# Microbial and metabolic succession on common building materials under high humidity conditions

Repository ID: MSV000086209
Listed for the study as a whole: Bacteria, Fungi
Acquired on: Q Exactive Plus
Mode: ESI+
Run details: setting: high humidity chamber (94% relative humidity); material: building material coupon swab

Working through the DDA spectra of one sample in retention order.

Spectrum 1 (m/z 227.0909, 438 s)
strong (>30%): 140.046 [C7H8O3+•] 155.070 [C8H11O3+] 181.049 [C9H9O4+]
medium (5-30%): 73.029 [C3H5O2+] 87.045 [C4H7O2+] 93.070 [C7H9+] 96.961 100.112 114.092 123.044 [C7H7O2+] 130.008 141.091 [C8H13O2+] 149.060 [C9H9O2+] 149.133 163.940 167.070 [C9H11O3+] 209.081 [C11H13O4+] 209.166 227.091 [C11H15O5+ precursor]
weak (<5%): 81.071 [C6H9+] 97.101 [C7H13+] 107.086 [C8H11+] 113.964 145.930 153.128 177.056 181.951 186.824
Ion C11H15O5+, likely [M+H]+ of C11H14O5; structure open. Class: Organooxygen compounds. Estimated probability 0.94.
Possible structures for C11H14O5 [M+H]+ (probability): COc1cc(C(=O)CCO)cc(OC)c1O, p=0.19; not listed, p=0.81

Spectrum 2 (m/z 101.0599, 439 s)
strong (>30%): 55.055 [C4H7+] 56.966 59.050 [C3H7O+] 83.050 [C5H7O+] 101.060 [C5H9O2+ precursor]
medium (5-30%): 53.039 [C4H5+] 58.066 59.061 61.029 [C2H5O2+] 72.081 74.060 74.097 79.018 85.029 [C4H5O2+] 88.023 90.020
weak (<5%): 56.058 57.034 [C3H5O+] 57.070 [C4H9+] 60.045 84.089
Ion C5H9O2+, likely [M+H]+ of C5H8O2; structure open. Estimated probability 0.98.
Possible structures for C5H8O2 [M+H]+ (probability): Acetylacetone, CC(=O)CC(C)=O, p=0.19; 4-Oxopentanal, CC(=O)CCC=O, p=0.10; Glutaraldehyde, O=CCCCC=O, p=0.09; not listed, p=0.62

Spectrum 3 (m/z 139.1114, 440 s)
strong (>30%): 56.965 69.070 [C5H9+] 83.049 [C5H7O+] 84.960 93.070 [C7H9+] 121.101 [C9H13+] 139.111 [C9H15O+ precursor]
medium (5-30%): 67.055 [C5H7+] 69.034 [C4H5O+] 79.055 [C6H7+] 81.070 [C6H9+] 91.054 [C7H7+] 95.049 [C6H7O+] 95.086 [C7H11+] 97.065 [C6H9O+] 98.961 116.972 121.029 121.065
weak (<5%): 84.053 97.992 111.081 [C7H11O+]
Ion formula C9H15O+; adduct and structure open. Estimated probability 1.00.
Possible structures for C9H14O [M+H]+ (probability): Trans,cis-2,6-Nonadienal, CCC=CCCC=CC=O, p=0.14; 7-methyloct-6-en-1-yn-3-ol, C#CC(O)CCC=C(C)C, p=0.05; CC(C)C1C=CC(=O)CC1, p=0.05; not listed, p=0.76

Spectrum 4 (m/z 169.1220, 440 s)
strong (>30%): 81.071 [C6H9+] 93.070 [C7H9+] 107.086 [C8H11+] 109.065 [C7H9O+] 109.102 [C8H13+] 111.081 [C7H11O+] 123.117 [C9H15+] 128.951 133.101 [C10H13+] 151.112 [C10H15O+]
medium (5-30%): 67.055 [C5H7+] 69.070 [C5H9+] 71.050 [C4H7O+] 89.060 91.055 [C7H7+] 95.049 [C6H7O+] 95.086 [C7H11+] 96.961 105.070 [C8H9+] 110.009 111.044 [C6H7O2+] 114.972 123.081 [C8H11O+] 128.020 134.104 151.040 169.123 [C10H17O2+ precursor]
weak (<5%): 94.073
Ion formula C10H17O2+; adduct and structure open. Estimated probability 1.00.

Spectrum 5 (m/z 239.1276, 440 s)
strong (>30%): 59.050 [C3H7O+] 105.034 [C7H5O+] 163.075 [C10H11O2+]
medium (5-30%): 103.076 [C5H11O2+] 164.079
weak (<5%): 69.071 [C5H9+] 81.070 [C6H9+] 106.037 149.023
Ion C13H19O4+, likely [M+H]+ of C13H18O4; structure open. Estimated probability 0.99.
Possible structures for C13H18O4 [M+H]+ (probability): 2-[2-(2-methoxyethoxy)ethoxy]-1-phenylethanone, COCCOCCOCC(=O)c1ccccc1, p=0.14; 1-(2-hydroxypropoxy)propan-2-yl benzoate, CC(O)COCC(C)OC(=O)c1ccccc1, p=0.09; not listed, p=0.77

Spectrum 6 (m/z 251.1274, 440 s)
strong (>30%): 149.023 [C8H5O3+]
medium (5-30%): 59.050 [C3H7O+] 98.984 101.060 [C5H9O2+] 120.057 [C8H8O+•] 169.101 [C13H13+] 177.055 [C10H9O3+] 187.112 [C13H15O+] 191.107 [C12H15O2+] 233.116 [C14H17O3+]
weak (<5%): 215.107 [C14H15O2+]
Ion C14H19O4+, likely [M+H]+ of C14H18O4; structure open. Class: Benzene and substituted derivatives. Estimated probability 0.97.
Possible structures for C14H18O4 [M+H]+ (probability): Dipropyl phthalate, CCCOC(=O)c1ccccc1C(=O)OCCC, p=0.14; 2-O-butyl 1-O-ethyl benzene-1,2-dicarboxylate, CCCCOC(=O)c1ccccc1C(=O)OCC, p=0.07; Diisopropyl phthalate, CC(C)OC(=O)c1ccccc1C(=O)OC(C)C, p=0.04; not listed, p=0.75

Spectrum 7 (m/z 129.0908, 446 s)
strong (>30%): 55.055 [C4H7+] 69.070 [C5H9+] 71.050 [C4H7O+] 83.086 [C6H11+] 88.076 111.080 [C7H11O+]
medium (5-30%): 55.018 [C3H3O+] 59.050 [C3H7O+] 68.998 73.065 [C4H9O+] 78.998 83.049 [C5H7O+] 84.045 88.112 93.070 [C7H9+] 97.008 101.060 [C5H9O2+] 111.117 129.091 [C7H13O2+ precursor]
weak (<5%): 57.071 [C4H9+] 69.034 [C4H5O+] 84.081 89.060 111.044
Ion C7H13O2+, likely [M+H]+ of C7H12O2; structure open. Estimated probability 0.92.

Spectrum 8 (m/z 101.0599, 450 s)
strong (>30%): 55.055 [C4H7+] 56.965 59.050 [C3H7O+] 79.018 83.049 [C5H7O+] 101.060 [C5H9O2+ precursor]
medium (5-30%): 57.070 [C4H9+] 59.061 60.045 61.029 [C2H5O2+] 74.060 74.097 85.029 [C4H5O2+] 88.023
weak (<5%): 70.013
Ion C5H9O2+, likely [M+H]+ of C5H8O2; structure open. Estimated probability 0.98.
Possible structures for C5H8O2 [M+H]+ (probability): Acetylacetone, CC(=O)CC(C)=O, p=0.35; 4-Oxopentanal, CC(=O)CCC=O, p=0.10; Glutaraldehyde, O=CCCCC=O, p=0.09; not listed, p=0.46
